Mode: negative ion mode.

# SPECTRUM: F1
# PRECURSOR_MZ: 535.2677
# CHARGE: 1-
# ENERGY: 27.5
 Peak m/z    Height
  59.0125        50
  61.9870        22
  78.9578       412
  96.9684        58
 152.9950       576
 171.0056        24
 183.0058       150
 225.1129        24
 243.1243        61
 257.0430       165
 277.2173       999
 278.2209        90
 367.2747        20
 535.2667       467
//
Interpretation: C25H44O10P-; most likely C25H45O10P as [M-H]-. No structure assigned. Likely class: Glycerophospholipids. Confidence 0.99.
Assigned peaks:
- 243.1243 C12H19O5-
- 257.0430 C7H14O8P-
- 277.2173 C18H29O2-
- 535.2667 precursor

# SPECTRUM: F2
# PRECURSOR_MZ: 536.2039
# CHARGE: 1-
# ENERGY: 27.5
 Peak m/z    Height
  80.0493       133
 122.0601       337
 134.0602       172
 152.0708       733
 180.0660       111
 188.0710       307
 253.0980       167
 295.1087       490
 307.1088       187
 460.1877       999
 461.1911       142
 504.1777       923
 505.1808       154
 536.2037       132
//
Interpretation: C28H30N3O8-; most likely C28H31N3O8 as [M-H]-. No structure assigned. Confidence 0.97.
Assigned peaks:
- 253.0980 C15H13N2O2-
- 295.1087 C17H15N2O3-
- 307.1088 C18H15N2O3-
- 460.1877 C26H26N3O5- (C2H4O3 lost)
- 504.1777 C27H26N3O7- (CH4O lost)
- 536.2037 precursor

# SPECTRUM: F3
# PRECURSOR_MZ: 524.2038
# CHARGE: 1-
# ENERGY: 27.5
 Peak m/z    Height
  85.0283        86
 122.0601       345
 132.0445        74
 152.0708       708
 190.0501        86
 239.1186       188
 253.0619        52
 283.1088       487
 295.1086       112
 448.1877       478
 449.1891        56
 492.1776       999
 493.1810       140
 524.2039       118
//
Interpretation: C27H30N3O8-; most likely C27H31N3O8 as [M-H]-. No structure assigned. Likely class: Tetrapyrroles and derivatives. Confidence 0.97.
Assigned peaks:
- 253.0619 C14H9N2O3-
- 283.1088 C16H15N2O3-
- 448.1877 C25H26N3O5- (C2H4O3 lost)
- 492.1776 C26H26N3O7- (CH4O lost)
- 524.2039 precursor

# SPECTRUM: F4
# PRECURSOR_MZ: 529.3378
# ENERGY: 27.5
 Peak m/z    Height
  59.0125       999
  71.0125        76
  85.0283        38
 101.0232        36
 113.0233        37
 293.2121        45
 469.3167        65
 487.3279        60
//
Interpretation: Unassigned.

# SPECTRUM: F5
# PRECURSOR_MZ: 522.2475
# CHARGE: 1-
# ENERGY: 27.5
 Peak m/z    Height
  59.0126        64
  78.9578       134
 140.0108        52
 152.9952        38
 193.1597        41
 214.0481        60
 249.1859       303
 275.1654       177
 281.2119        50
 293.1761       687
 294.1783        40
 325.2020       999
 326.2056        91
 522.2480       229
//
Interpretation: C23H41NO10P-; most likely C23H42NO10P as [M-H]-. No structure assigned. Likely class: Glycerophospholipids. Confidence 0.97.
Assigned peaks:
- 193.1597 C13H21O-
- 249.1859 C16H25O2-
- 275.1654 C17H23O3-
- 293.1761 C17H25O4-
- 325.2020 C18H29O5-
- 522.2480 precursor

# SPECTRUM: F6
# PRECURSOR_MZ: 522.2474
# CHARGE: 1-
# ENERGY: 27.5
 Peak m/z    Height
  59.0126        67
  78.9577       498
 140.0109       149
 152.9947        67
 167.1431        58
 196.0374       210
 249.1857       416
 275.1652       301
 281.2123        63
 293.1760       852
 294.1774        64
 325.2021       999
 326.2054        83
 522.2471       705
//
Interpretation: C23H41NO10P-; most likely C23H42NO10P as [M-H]-. No structure assigned. Likely class: Glycerophospholipids. Confidence 0.97.
Assigned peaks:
- 196.0374 C9H8O5-•
- 249.1857 C16H25O2-
- 275.1652 C17H23O3-
- 281.2123 C17H29O3-
- 293.1760 C17H25O4-
- 325.2021 C18H29O5-
- 522.2471 precursor

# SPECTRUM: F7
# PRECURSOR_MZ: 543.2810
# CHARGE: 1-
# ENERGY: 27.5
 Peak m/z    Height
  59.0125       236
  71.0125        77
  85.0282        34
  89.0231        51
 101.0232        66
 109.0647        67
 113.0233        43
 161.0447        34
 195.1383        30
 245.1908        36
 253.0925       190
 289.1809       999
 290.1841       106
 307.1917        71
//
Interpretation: C27H43O11-; most likely C27H44O11 as [M-H]-. No structure assigned. Confidence 0.92.
Assigned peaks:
- 289.1809 C18H25O3-
- 307.1917 C18H27O4-

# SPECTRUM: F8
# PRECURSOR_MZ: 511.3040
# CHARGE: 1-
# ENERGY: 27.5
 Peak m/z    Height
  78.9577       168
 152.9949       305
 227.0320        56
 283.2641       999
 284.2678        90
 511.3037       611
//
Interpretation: lysophosphatidylglycerol; LPG 18:0; C24H49O9P; [M-H]-. Branching and the place of the chain on the backbone are not determined.
Assigned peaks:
- 283.2641 C18H35O2-
- 511.3037 precursor

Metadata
Species named by the depositors: Cucurbita moschata
MS platform: Q Exactive
Title: Reference metabolome of Cucurbita moschata, several tissues, redundant spectra removed
